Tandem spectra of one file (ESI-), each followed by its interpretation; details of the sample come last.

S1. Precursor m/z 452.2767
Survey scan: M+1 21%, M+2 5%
78.9576/5; 140.0103/4; 196.0370/10; 214.0476/3; 255.2322/100 (C16H31O2- (loss of C5H12NO5P))
-> Level 3: LPE 16:0 | C21H44NO7P | [M-H]-. Retention 1.9 min. Energy setting: 35.

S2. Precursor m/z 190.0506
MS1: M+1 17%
54.0832/2; 83.9609/3; 115.0193/18; 118.0296/26 (C7H4NO- (loss of C3H4O2)); 144.0441/4; 146.0609/2 (C9H8NO- (loss of CO2)); 150.0158/12; 168.0252/3; 190.0506/100 (C10H8NO3- precursor)
-> The ion is C10H8NO3-. Retention 3.8 min. Energy setting: 35.

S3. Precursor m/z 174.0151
56.0325/20; 71.0124/100; 72.9917/52; 78.9576/61; 85.0281/84; 87.0072/100; 101.0228/47; 113.0231/61 (C3H3N3O2-•); 115.0023/94; 156.9429/79
-> Best formula C4H5N3O5 as [M-H]-; not identified further. Retention 8.0 min. Energy setting: 35.

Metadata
Organism: Mus musculus
MS platform: Thermo Q Exactive Orbitrap
Method: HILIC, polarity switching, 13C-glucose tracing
Genotype: wild type
Material: placenta
Run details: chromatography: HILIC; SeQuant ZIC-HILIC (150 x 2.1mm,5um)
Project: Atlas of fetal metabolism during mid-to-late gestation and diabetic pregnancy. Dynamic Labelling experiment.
